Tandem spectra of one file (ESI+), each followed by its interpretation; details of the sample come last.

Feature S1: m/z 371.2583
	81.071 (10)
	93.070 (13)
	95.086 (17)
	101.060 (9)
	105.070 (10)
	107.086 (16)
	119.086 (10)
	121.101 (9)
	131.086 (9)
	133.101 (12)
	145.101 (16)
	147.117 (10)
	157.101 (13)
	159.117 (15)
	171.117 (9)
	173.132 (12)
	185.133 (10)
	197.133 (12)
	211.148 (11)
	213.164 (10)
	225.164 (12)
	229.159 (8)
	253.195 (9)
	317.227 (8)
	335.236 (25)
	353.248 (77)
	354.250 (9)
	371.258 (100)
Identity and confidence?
The ion is C24H35O3+. Class: Steroids and steroid derivatives. RT = 221 s.
Peak assignments: 371.258: C24H35O3+ (precursor); 353.248: C24H33O2+ (loss of H2O); 335.236: C24H31O+ (loss of 2 H2O); 317.227: C24H29+ (loss of 3 H2O); 253.195: C19H25+; 229.159: C16H21O+; 225.164: C17H21+; 213.164: C16H21+; 211.148: C16H19+; 197.133: C15H17+; 185.133: C14H17+; 173.132: C13H17+; 171.117: C13H15+; 159.117: C12H15+; 157.101: C12H13+; 147.117: C11H15+; 145.101: C11H13+; 133.101: C10H13+; 131.086: C10H11+; 121.101: C9H13+; 119.086: C9H11+; 107.086: C8H11+; 105.070: C8H9+; 101.060: C5H9O2+; 95.086: C7H11+; 93.070: C7H9+; 81.071: C6H9+

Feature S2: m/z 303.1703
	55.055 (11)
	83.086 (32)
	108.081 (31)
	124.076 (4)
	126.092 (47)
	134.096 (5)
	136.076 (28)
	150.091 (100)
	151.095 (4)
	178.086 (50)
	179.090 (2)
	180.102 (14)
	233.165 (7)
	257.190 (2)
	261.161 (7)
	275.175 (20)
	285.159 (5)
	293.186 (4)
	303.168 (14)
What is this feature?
The ion is C17H23N2O3+. RT = 220 s.
Peak assignments: 303.168: C17H23N2O3+ (precursor); 285.159: C17H21N2O2+ (loss of H2O); 275.175: C16H23N2O2+ (loss of CO); 261.161: C15H21N2O2+ (loss of C2H2O); 233.165: C14H21N2O+ (loss of C3H2O2); 180.102: C10H14NO2+; 178.086: C10H12NO2+; 150.091: C9H12NO+; 136.076: C8H10NO+; 134.096: C9H12N+; 126.092: C7H12NO+; 108.081: C7H10N+; 83.086: C6H11+; 55.055: C4H7+

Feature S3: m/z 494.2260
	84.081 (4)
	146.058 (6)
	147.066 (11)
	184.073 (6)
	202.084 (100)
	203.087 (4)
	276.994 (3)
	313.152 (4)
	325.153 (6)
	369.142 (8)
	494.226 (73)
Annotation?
No annotation. RT = 227 s

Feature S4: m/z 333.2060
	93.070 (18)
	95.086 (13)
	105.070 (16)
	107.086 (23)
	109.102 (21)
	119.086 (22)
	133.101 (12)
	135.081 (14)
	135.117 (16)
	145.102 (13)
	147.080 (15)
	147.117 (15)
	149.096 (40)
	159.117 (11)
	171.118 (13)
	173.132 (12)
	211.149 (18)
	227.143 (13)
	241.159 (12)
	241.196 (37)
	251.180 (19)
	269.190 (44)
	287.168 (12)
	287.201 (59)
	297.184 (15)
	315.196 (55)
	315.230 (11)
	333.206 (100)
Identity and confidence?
The ion is C20H29O4+. RT = 223 s.
Peak assignments: 333.206: C20H29O4+ (precursor); 315.196: C20H27O3+ (loss of H2O); 287.201: C19H27O2+ (loss of CH2O2); 269.190: C19H25O+ (loss of CH2O2 + H2O); 251.180: C19H23+ (loss of CH6O4); 241.196: C18H25+ (loss of C2H4O4); 241.159: C17H21O+ (loss of C3H8O3); 227.143: C16H19O+; 211.149: C16H19+; 173.132: C13H17+; 171.118: C13H15+; 159.117: C12H15+; 149.096: C10H13O+; 147.117: C11H15+; 147.080: C10H11O+; 145.102: C11H13+; 135.117: C10H15+; 135.081: C9H11O+; 133.101: C10H13+; 119.086: C9H11+; 109.102: C8H13+; 107.086: C8H11+; 105.070: C8H9+; 95.086: C7H11+; 93.070: C7H9+

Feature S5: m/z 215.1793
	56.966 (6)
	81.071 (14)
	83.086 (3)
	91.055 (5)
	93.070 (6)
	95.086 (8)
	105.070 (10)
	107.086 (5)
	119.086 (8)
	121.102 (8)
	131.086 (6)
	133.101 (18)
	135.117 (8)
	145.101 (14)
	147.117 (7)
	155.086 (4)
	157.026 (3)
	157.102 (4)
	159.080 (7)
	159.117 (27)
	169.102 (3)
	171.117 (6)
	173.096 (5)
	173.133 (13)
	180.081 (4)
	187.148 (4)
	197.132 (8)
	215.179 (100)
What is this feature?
The ion is C16H23+. RT = 230 s.
Peak assignments: 215.179: C16H23+ (precursor); 187.148: C14H19+ (loss of C2H4); 173.133: C13H17+ (loss of C3H6); 171.117: C13H15+ (loss of C3H8); 159.117: C12H15+ (loss of C4H8); 157.102: C12H13+ (loss of C4H10); 147.117: C11H15+ (loss of C5H8); 145.101: C11H13+ (loss of C5H10); 135.117: C10H15+ (loss of C6H8); 133.101: C10H13+ (loss of C6H10); 131.086: C10H11+ (loss of C6H12); 121.102: C9H13+ (loss of C7H10); 119.086: C9H11+ (loss of C7H12); 107.086: C8H11+; 105.070: C8H9+; 95.086: C7H11+; 93.070: C7H9+; 91.055: C7H7+; 83.086: C6H11+; 81.071: C6H9+

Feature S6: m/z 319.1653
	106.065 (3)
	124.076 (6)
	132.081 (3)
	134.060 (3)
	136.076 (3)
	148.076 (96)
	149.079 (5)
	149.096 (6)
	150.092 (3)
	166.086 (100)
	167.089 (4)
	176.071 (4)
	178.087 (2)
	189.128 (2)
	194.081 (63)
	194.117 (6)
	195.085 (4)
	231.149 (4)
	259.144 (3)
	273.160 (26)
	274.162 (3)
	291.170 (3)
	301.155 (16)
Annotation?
C17H23N2O4+; most likely C17H22N2O4 as [M+H]+. No structure assigned. RT = 217 s.
Peak assignments: 301.155: C17H21N2O3+ (loss of H2O); 273.160: C16H21N2O2+ (loss of CH2O2); 194.081: C10H12NO3+; 176.071: C10H10NO2+; 166.086: C9H12NO2+; 149.096: C10H13O+; 148.076: C9H10NO+; 124.076: C7H10NO+

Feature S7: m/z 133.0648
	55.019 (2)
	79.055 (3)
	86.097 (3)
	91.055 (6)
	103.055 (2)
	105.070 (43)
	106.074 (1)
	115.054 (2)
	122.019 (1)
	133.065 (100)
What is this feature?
The ion is C9H9O+. RT = 221 s.
Peak assignments: 133.065: C9H9O+ (precursor); 115.054: C9H7+ (loss of H2O); 105.070: C8H9+ (loss of CO); 103.055: C8H7+ (loss of CH2O); 91.055: C7H7+ (loss of C2H2O); 79.055: C6H7+ (loss of C3H2O)

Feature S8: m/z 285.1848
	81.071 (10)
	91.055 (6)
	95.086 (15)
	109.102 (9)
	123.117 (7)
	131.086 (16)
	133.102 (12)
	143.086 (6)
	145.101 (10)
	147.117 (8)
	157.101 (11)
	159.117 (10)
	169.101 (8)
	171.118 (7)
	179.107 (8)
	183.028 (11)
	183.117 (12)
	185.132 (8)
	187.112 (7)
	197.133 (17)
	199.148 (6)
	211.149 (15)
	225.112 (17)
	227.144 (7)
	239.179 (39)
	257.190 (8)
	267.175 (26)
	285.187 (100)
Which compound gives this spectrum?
The ion is C19H25O2+. RT = 229 s.
Peak assignments: 285.187: C19H25O2+ (precursor); 267.175: C19H23O+ (loss of H2O); 257.190: C18H25O+ (loss of CO); 239.179: C18H23+ (loss of CH2O2); 227.144: C16H19O+ (loss of C3H6O); 211.149: C16H19+ (loss of C3H6O2); 199.148: C15H19+ (loss of C4H6O2); 197.133: C15H17+ (loss of C4H8O2); 187.112: C13H15O+ (loss of C6H10O); 185.132: C14H17+; 183.117: C14H15+; 179.107: C11H15O2+; 171.118: C13H15+; 169.101: C13H13+; 159.117: C12H15+; 157.101: C12H13+; 147.117: C11H15+; 145.101: C11H13+; 143.086: C11H11+; 133.102: C10H13+; 131.086: C10H11+; 123.117: C9H15+; 109.102: C8H13+; 95.086: C7H11+; 91.055: C7H7+; 81.071: C6H9+

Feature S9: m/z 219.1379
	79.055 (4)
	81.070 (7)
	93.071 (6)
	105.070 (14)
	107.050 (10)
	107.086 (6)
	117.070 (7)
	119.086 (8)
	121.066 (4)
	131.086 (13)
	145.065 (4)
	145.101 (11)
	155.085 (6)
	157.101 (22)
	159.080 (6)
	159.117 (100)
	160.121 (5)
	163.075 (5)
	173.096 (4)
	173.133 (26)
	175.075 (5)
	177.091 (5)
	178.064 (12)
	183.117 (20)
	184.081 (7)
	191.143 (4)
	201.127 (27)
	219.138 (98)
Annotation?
The ion is C14H19O2+. RT = 219 s.
Peak assignments: 219.138: C14H19O2+ (precursor); 201.127: C14H17O+ (loss of H2O); 191.143: C13H19O+ (loss of CO); 183.117: C14H15+ (loss of 2 H2O); 177.091: C11H13O2+ (loss of C3H6); 175.075: C11H11O2+ (loss of C3H8); 173.133: C13H17+ (loss of CH2O2); 173.096: C12H13O+ (loss of C2H6O); 163.075: C10H11O2+ (loss of C4H8); 159.117: C12H15+ (loss of C2H4O2); 159.080: C11H11O+ (loss of C3H8O); 157.101: C12H13+ (loss of C2H6O2); 155.085: C12H11+ (loss of C2H8O2); 145.101: C11H13+ (loss of C3H6O2); 145.065: C10H9O+ (loss of C4H10O); 131.086: C10H11+ (loss of C4H8O2); 119.086: C9H11+; 117.070: C9H9+; 107.086: C8H11+; 107.050: C7H7O+; 105.070: C8H9+; 93.071: C7H9+; 81.070: C6H9+; 79.055: C6H7+

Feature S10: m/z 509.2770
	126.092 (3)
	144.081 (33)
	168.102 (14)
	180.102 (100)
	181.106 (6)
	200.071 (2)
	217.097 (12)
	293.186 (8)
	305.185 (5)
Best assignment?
Not annotated. RT = 231 s

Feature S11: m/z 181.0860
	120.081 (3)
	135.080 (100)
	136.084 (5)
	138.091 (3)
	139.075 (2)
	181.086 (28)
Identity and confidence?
C10H13O3+; most likely C10H12O3 as [M+H]+. No structure assigned. RT = 225 s.
Peak assignments: 181.086: C10H13O3+ (precursor); 135.080: C9H11O+ (loss of CH2O2)

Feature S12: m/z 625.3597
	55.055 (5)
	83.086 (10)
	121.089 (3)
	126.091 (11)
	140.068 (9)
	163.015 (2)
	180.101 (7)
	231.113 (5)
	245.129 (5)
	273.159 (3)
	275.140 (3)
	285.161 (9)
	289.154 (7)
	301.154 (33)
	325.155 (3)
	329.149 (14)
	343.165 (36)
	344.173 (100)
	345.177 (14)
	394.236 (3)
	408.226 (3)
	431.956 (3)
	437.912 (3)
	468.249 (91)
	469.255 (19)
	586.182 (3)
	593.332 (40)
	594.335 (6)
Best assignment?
C34H49N4O7+; most likely C34H48N4O7 as [M+H]+. No structure assigned. Class: Tetrapyrroles and derivatives. RT = 230 s.
Peak assignments: 593.332: C33H45N4O6+ (loss of CH4O); 468.249: C26H34N3O5+; 344.173: C19H24N2O4+•; 343.165: C19H23N2O4+; 301.154: C17H21N2O3+; 289.154: C16H21N2O3+; 285.161: C17H21N2O2+; 245.129: C14H17N2O2+; 231.113: C13H15N2O2+; 180.101: C10H14NO2+; 126.091: C7H12NO+; 83.086: C6H11+; 55.055: C4H7+

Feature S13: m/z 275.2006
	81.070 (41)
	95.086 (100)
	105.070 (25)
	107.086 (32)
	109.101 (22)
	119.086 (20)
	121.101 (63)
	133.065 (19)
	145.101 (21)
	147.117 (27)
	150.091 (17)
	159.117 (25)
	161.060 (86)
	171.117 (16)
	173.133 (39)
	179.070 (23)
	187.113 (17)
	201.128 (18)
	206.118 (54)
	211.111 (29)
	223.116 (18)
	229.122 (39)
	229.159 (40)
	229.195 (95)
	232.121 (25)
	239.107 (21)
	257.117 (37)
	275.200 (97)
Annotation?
The ion is C18H27O2+. RT = 226 s.
Peak assignments: 275.200: C18H27O2+ (precursor); 229.195: C17H25+ (loss of CH2O2); 229.159: C16H21O+ (loss of C2H6O); 201.128: C14H17O+ (loss of C4H10O); 187.113: C13H15O+ (loss of C5H12O); 173.133: C13H17+; 171.117: C13H15+; 161.060: C10H9O2+; 159.117: C12H15+; 147.117: C11H15+; 145.101: C11H13+; 133.065: C9H9O+; 121.101: C9H13+; 119.086: C9H11+; 109.101: C8H13+; 107.086: C8H11+; 105.070: C8H9+; 95.086: C7H11+; 81.070: C6H9+

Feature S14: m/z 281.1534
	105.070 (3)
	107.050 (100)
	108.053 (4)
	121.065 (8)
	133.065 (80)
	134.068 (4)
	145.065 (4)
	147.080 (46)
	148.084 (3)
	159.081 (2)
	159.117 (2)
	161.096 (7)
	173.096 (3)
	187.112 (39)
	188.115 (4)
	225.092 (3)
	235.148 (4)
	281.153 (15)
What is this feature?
The ion is C19H21O2+. RT = 219 s.
Peak assignments: 281.153: C19H21O2+ (precursor); 187.112: C13H15O+ (loss of C6H6O); 161.096: C11H13O+; 147.080: C10H11O+; 145.065: C10H9O+; 133.065: C9H9O+; 121.065: C8H9O+; 107.050: C7H7O+

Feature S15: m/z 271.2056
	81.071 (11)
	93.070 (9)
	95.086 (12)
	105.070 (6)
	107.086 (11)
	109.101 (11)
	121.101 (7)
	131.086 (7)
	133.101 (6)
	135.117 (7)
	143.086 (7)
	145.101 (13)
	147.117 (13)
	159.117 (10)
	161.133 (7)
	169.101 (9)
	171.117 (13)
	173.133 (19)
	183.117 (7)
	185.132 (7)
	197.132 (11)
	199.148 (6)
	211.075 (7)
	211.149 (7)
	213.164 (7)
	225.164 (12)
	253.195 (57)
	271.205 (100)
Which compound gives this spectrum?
The ion is C19H27O+. Class: Steroids and steroid derivatives. RT = 223 s.
Peak assignments: 271.205: C19H27O+ (precursor); 253.195: C19H25+ (loss of H2O); 225.164: C17H21+ (loss of C2H6O); 213.164: C16H21+ (loss of C3H6O); 211.149: C16H19+ (loss of C3H8O); 199.148: C15H19+ (loss of C4H8O); 197.132: C15H17+ (loss of C4H10O); 183.117: C14H15+ (loss of C5H12O); 173.133: C13H17+ (loss of C6H10O); 171.117: C13H15+; 169.101: C13H13+; 161.133: C12H17+; 159.117: C12H15+; 147.117: C11H15+; 145.101: C11H13+; 143.086: C11H11+; 135.117: C10H15+; 133.101: C10H13+; 131.086: C10H11+; 121.101: C9H13+; 109.101: C8H13+; 107.086: C8H11+; 105.070: C8H9+; 95.086: C7H11+; 93.070: C7H9+; 81.071: C6H9+

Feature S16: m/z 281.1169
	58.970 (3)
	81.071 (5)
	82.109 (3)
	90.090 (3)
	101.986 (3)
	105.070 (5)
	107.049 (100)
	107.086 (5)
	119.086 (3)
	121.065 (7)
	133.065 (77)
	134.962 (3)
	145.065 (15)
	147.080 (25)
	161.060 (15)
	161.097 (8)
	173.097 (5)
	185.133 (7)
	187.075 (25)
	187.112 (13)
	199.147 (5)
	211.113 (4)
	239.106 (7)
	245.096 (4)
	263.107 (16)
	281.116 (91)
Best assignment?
The ion is C18H17O3+. RT = 229 s.
Peak assignments: 281.116: C18H17O3+ (precursor); 263.107: C18H15O2+ (loss of H2O); 245.096: C18H13O+ (loss of 2 H2O); 187.075: C12H11O2+ (loss of C6H6O); 173.097: C12H13O+; 161.097: C11H13O+; 161.060: C10H9O2+; 147.080: C10H11O+; 145.065: C10H9O+; 133.065: C9H9O+; 121.065: C8H9O+; 107.086: C8H11+; 107.049: C7H7O+; 105.070: C8H9+; 81.071: C6H9+

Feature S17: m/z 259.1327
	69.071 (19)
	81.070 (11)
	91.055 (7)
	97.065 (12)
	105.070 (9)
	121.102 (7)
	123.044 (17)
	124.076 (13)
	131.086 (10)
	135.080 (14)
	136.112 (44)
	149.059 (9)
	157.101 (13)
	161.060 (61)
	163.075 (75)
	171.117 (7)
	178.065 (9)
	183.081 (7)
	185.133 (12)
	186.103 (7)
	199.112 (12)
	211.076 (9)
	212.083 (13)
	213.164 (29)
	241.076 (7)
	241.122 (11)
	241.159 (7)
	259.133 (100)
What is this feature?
The ion is C16H19O3+. RT = 222 s.
Peak assignments: 259.133: C16H19O3+ (precursor); 241.122: C16H17O2+ (loss of H2O); 212.083: C14H12O2+•; 211.076: C14H11O2+ (loss of C2H8O); 199.112: C14H15O+ (loss of C2H4O2); 185.133: C14H17+ (loss of C2H2O3); 183.081: C13H11O+ (loss of C3H8O2); 171.117: C13H15+ (loss of C3H4O3); 163.075: C10H11O2+ (loss of C6H8O); 161.060: C10H9O2+ (loss of C6H10O); 157.101: C12H13+; 149.059: C9H9O2+; 135.080: C9H11O+; 131.086: C10H11+; 123.044: C7H7O2+; 121.102: C9H13+; 105.070: C8H9+; 97.065: C6H9O+; 91.055: C7H7+; 81.070: C6H9+; 69.071: C5H9+

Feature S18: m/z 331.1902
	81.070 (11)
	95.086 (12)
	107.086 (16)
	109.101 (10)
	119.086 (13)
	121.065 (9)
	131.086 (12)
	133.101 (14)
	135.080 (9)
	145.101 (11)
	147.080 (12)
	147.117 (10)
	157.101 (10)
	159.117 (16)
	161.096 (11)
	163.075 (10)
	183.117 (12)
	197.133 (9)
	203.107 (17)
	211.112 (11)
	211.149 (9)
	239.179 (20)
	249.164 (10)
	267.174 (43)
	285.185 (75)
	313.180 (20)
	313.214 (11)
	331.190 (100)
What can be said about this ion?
The ion is C20H27O4+. RT = 224 s.
Peak assignments: 331.190: C20H27O4+ (precursor); 313.180: C20H25O3+ (loss of H2O); 285.185: C19H25O2+ (loss of CH2O2); 267.174: C19H23O+ (loss of CH2O2 + H2O); 249.164: C19H21+ (loss of CH6O4); 239.179: C18H23+ (loss of C2H4O4); 211.149: C16H19+; 211.112: C15H15O+; 203.107: C13H15O2+; 197.133: C15H17+; 183.117: C14H15+; 163.075: C10H11O2+; 161.096: C11H13O+; 159.117: C12H15+; 157.101: C12H13+; 147.117: C11H15+; 147.080: C10H11O+; 145.101: C11H13+; 135.080: C9H11O+; 133.101: C10H13+; 131.086: C10H11+; 121.065: C8H9O+; 119.086: C9H11+; 109.101: C8H13+; 107.086: C8H11+; 95.086: C7H11+; 81.070: C6H9+

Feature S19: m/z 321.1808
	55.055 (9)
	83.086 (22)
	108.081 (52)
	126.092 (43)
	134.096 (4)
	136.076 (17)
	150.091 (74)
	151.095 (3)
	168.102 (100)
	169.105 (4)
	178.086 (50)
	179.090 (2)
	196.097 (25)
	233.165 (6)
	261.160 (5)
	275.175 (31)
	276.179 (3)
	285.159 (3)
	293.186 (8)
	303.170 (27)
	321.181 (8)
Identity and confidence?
C17H25N2O4+; most likely C17H24N2O4 as [M+H]+. No structure assigned. RT = 220 s.
Peak assignments: 321.181: C17H25N2O4+ (precursor); 303.170: C17H23N2O3+ (loss of H2O); 293.186: C16H25N2O3+ (loss of CO); 275.175: C16H23N2O2+ (loss of CH2O2); 261.160: C15H21N2O2+ (loss of C2H4O2); 233.165: C14H21N2O+ (loss of C3H4O3); 196.097: C10H14NO3+; 178.086: C10H12NO2+; 168.102: C9H14NO2+; 150.091: C9H12NO+; 136.076: C8H10NO+; 126.092: C7H12NO+; 108.081: C7H10N+; 83.086: C6H11+; 55.055: C4H7+

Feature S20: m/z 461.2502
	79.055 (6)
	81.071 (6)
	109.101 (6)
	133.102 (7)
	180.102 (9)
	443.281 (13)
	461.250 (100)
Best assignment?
Not annotated. RT = 224 s

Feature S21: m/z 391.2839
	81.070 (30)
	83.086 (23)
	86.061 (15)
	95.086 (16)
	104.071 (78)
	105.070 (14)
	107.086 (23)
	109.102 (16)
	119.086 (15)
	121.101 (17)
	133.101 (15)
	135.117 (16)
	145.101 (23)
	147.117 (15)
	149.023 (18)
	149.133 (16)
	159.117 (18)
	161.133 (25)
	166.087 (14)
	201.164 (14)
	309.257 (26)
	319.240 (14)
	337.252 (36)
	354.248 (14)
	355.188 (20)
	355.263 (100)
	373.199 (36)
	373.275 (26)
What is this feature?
The ion is C24H39O4+. RT = 229 s.
Peak assignments: 373.275: C24H37O3+ (loss of H2O); 355.263: C24H35O2+ (loss of 2 H2O); 201.164: C15H21+; 161.133: C12H17+; 159.117: C12H15+; 149.133: C11H17+; 149.023: C8H5O3+; 147.117: C11H15+; 145.101: C11H13+; 135.117: C10H15+; 133.101: C10H13+; 121.101: C9H13+; 119.086: C9H11+; 109.102: C8H13+; 107.086: C8H11+; 105.070: C8H9+; 95.086: C7H11+; 83.086: C6H11+; 81.070: C6H9+
Ranked candidates for C24H38O4 [M+H]+: 3alpha,12beta-Dihydroxy-5beta-chol-9(11)-en-24-oic Acid, CC(CCC(=O)O)C1CCC2C3CCC4CC(O)CCC4(C)C3=CC(O)C12C 0.06; 3beta-Hydroxy-11-oxo-5beta-cholan-24-oic Acid, CC(CCC(=O)O)C1CCC2C3CCC4CC(O)CCC4(C)C3C(=O)CC12C 0.05; 3alpha,7beta-Dihydroxy-5beta-chol-22-en-24-oic Acid, CC(C=CC(=O)O)C1CCC2C3C(O)CC4CC(O)CCC4(C)C3CCC12C 0.04; something else 0.85

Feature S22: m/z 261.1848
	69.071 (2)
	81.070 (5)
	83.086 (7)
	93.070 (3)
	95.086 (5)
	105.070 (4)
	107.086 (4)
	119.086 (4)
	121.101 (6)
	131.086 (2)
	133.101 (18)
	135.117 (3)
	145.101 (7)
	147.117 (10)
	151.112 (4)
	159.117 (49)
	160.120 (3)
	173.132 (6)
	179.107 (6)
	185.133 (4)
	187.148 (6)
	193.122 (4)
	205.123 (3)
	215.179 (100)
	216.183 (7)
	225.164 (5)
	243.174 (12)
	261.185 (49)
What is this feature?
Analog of (5xi,9xi,13alpha)-Pimara-7,15-dien-18-oic acid (C=CC1(C)CCC2C(=CCC3C(C)(C(=O)O)CCCC23C)C1); mass difference -42.0470, -C3H6. That gives C17H24O2 ([M+H]+). The link is tentative. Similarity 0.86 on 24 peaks. RT = 228 s.
Peak assignments: 261.185: C17H25O2+ (precursor); 243.174: C17H23O+ (loss of H2O); 225.164: C17H21+ (loss of 2 H2O); 215.179: C16H23+ (loss of CH2O2); 205.123: C13H17O2+ (loss of C4H8); 193.122: C12H17O2+ (loss of C5H8); 187.148: C14H19+ (loss of C3H6O2); 185.133: C14H17+ (loss of C3H8O2); 179.107: C11H15O2+ (loss of C6H10); 173.132: C13H17+ (loss of C4H8O2); 159.117: C12H15+; 151.112: C10H15O+; 147.117: C11H15+; 145.101: C11H13+; 135.117: C10H15+; 133.101: C10H13+; 131.086: C10H11+; 121.101: C9H13+; 119.086: C9H11+; 107.086: C8H11+; 105.070: C8H9+; 95.086: C7H11+; 93.070: C7H9+; 83.086: C6H11+; 81.070: C6H9+

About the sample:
Organism: Rattus norvegicus
Acquired on: Q Exactive
Preparation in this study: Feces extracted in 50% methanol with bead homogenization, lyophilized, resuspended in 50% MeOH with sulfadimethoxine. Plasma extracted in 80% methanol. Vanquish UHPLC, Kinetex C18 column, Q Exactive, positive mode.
Strain: Sprague Dawley
Latitude and longitude as deposited: 42.06 N, 87.67 W
Material: feces
Treatment: prebiotic diet (GOS and polydextrose)
Time: time point 2
Method: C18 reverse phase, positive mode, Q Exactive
Extract: methanol-water methanol-water (1:1)
Dataset: ONR Primary - Stool and Plasma
MassIVE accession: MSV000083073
